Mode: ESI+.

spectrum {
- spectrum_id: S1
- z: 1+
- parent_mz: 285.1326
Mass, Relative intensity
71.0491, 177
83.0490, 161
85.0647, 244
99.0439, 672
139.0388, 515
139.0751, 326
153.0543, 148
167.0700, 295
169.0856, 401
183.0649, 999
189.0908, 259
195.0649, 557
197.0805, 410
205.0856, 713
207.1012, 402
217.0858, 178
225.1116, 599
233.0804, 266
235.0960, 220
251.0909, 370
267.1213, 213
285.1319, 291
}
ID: C14H21O6+; most likely C14H20O6 as [M+H]+. No structure assigned. It comes off at 189 s.
Assigned peaks: 71.0491 C4H7O+ | 83.0490 C5H7O+ | 85.0647 C5H9O+ | 99.0439 C5H7O2+ | 139.0388 C7H7O3+ | 139.0751 C8H11O2+ | 153.0543 C8H9O3+ | 167.0700 C9H11O3+ | 169.0856 C9H13O3+ | 183.0649 C9H11O4+ | 189.0908 C12H13O2+ (loss of C2H8O4) | 195.0649 C10H11O4+ (loss of C4H10O2) | 197.0805 C10H13O4+ (loss of C4H8O2) | 205.0856 C12H13O3+ (loss of C2H8O3) | 207.1012 C12H15O3+ (loss of C2H6O3) | 217.0858 C13H13O3+ (loss of CH8O3) | 225.1116 C12H17O4+ (loss of C2H4O2) | 233.0804 C13H13O4+ (loss of CH8O2) | 235.0960 C13H15O4+ (loss of CH6O2) | 251.0909 C13H15O5+ (loss of CH6O) | 267.1213 C14H19O5+ (loss of H2O) | 285.1319 C14H21O6+ precursor

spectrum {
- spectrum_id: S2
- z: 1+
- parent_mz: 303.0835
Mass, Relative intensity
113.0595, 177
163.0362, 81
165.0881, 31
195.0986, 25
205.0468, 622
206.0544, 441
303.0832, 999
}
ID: C14H16NaO6+; most likely C14H16O6 as [M+Na]+. No structure assigned. It comes off at 189 s.
Assigned peaks: 113.0595 C6H9O2+ | 163.0362 C7H8NaO3+ | 205.0468 C9H10NaO4+ (loss of C5H6O2) | 206.0544 C9H11NaO4+• | 303.0832 C14H16NaO6+ precursor
Candidates for C14H16O6 [M+Na]+, with the chance of each: 0.14 COc1cc(C(C)(O)C2OC(=O)C=C2C)oc(=O)c1C (in silico) | 0.04 COC1=CC(=O)OC2(C)C1C1C(OC)=CC(=O)OC12C | 0.82 none of these

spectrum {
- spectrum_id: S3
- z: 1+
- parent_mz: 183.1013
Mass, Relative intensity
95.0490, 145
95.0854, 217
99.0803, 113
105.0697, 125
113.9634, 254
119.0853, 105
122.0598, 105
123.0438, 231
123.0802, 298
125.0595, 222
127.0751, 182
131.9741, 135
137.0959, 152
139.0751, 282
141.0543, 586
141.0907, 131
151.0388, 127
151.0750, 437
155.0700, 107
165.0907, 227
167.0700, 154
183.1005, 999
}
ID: Ion formula C10H15O3+; adduct and structure open. It comes off at 192 s.
Assigned peaks: 95.0490 C6H7O+ (loss of C4H8O2) | 95.0854 C7H11+ (loss of C3H4O3) | 99.0803 C6H11O+ (loss of C4H4O2) | 105.0697 C8H9+ (loss of C2H6O3) | 119.0853 C9H11+ (loss of CH2O2 + H2O) | 123.0438 C7H7O2+ (loss of C3H8O) | 123.0802 C8H11O+ (loss of C2H4O2) | 125.0595 C7H9O2+ (loss of C3H6O) | 127.0751 C7H11O2+ (loss of C3H4O) | 137.0959 C9H13O+ (loss of CH2O2) | 139.0751 C8H11O2+ (loss of C2H4O) | 141.0543 C7H9O3+ (loss of C3H6) | 141.0907 C8H13O2+ (loss of C2H2O) | 151.0750 C9H11O2+ (loss of CH4O) | 155.0700 C8H11O3+ (loss of C2H4) | 165.0907 C10H13O2+ (loss of H2O) | 167.0700 C9H11O3+ (loss of CH4) | 183.1005 C10H15O3+ precursor

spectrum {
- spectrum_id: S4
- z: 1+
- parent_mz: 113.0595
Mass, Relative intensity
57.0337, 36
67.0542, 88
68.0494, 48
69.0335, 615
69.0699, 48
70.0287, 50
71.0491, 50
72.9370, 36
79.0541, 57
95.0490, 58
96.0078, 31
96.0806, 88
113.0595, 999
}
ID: Ion formula C6H9O2+; adduct and structure open. Possibly formed in the source. It comes off at 192 s.
Assigned peaks: 57.0337 C3H5O+ (loss of C3H4O) | 67.0542 C5H7+ (loss of CH2O2) | 69.0335 C4H5O+ (loss of C2H4O) | 69.0699 C5H9+ (loss of CO2) | 71.0491 C4H7O+ (loss of C2H2O) | 95.0490 C6H7O+ (loss of H2O) | 113.0595 C6H9O2+ precursor

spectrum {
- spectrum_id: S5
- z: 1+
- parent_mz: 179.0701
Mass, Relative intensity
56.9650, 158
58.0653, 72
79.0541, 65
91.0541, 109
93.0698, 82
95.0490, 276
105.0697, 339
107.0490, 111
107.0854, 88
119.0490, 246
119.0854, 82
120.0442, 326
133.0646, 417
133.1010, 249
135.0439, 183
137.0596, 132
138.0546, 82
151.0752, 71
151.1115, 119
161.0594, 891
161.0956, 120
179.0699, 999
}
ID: C10H11O3+; most likely C10H10O3 as [M+H]+. No structure assigned. It comes off at 193 s.
Assigned peaks: 79.0541 C6H7+ | 91.0541 C7H7+ (loss of C3H4O3) | 93.0698 C7H9+ (loss of C3H2O3) | 95.0490 C6H7O+ (loss of C4H4O2) | 105.0697 C8H9+ (loss of C2H2O3) | 107.0490 C7H7O+ (loss of C3H4O2) | 107.0854 C8H11+ (loss of C2O3) | 119.0490 C8H7O+ (loss of C2H4O2) | 133.0646 C9H9O+ (loss of CH2O2) | 135.0439 C8H7O2+ (loss of C2H4O) | 137.0596 C8H9O2+ (loss of C2H2O) | 151.0752 C9H11O2+ (loss of CO) | 161.0594 C10H9O2+ (loss of H2O) | 179.0699 C10H11O3+ precursor

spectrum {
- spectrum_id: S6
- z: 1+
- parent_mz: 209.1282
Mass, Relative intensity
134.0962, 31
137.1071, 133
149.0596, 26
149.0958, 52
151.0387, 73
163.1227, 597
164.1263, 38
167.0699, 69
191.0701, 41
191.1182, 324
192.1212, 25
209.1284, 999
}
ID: Ion formula C11H17N2O2+; adduct and structure open. It comes off at 194 s.
Assigned peaks: 134.0962 C9H12N+ (loss of C2H5NO2) | 137.1071 C8H13N2+ (loss of C3H4O2) | 149.0596 C9H9O2+ (loss of C2H8N2) | 149.0958 C10H13O+ (loss of CH4N2O) | 163.1227 C10H15N2+ (loss of CH2O2) | 191.1182 C11H15N2O+ (loss of H2O) | 209.1284 C11H17N2O2+ precursor

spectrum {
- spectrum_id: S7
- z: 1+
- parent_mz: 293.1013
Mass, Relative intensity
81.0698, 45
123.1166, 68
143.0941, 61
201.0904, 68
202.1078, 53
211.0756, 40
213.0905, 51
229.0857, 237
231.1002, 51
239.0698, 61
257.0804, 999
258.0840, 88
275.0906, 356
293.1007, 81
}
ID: C15H16O6, [M+H]+: Altenuene or an isomer (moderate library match). COc1cc(O)c2c(c1)C1=CC(O)C(O)CC1(C)OC2=O. It comes off at 195 s.
Assigned peaks: 201.0904 C13H13O2+ (loss of C2H4O4) | 211.0756 C14H11O2+ (loss of CH6O4) | 213.0905 C14H13O2+ (loss of CH4O4) | 229.0857 C14H13O3+ (loss of CH2O2 + H2O) | 231.1002 C14H15O3+ (loss of CH2O3) | 239.0698 C15H11O3+ (loss of 3 H2O) | 257.0804 C15H13O4+ (loss of 2 H2O) | 275.0906 C15H15O5+ (loss of H2O) | 293.1007 C15H17O6+ precursor

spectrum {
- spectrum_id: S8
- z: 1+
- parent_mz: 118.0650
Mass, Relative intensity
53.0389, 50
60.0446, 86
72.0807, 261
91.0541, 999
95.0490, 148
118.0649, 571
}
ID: Ion formula C8H8N+; adduct and structure open. It comes off at 195 s.
Assigned peaks: 53.0389 C4H5+ (loss of C4H3N) | 91.0541 C7H7+ (loss of HCN) | 118.0649 C8H8N+ precursor

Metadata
Organism or sample type: Alternaria
Acquired on: Q Exactive
Study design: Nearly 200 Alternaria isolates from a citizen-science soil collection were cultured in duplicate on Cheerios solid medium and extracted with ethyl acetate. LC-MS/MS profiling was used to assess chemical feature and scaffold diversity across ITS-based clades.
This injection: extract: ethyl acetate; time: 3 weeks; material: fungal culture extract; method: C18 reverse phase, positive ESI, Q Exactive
Dataset: Chemical and Genetic Fungal Diversity
Keywords: LCMS, ALTERNARIA
MassIVE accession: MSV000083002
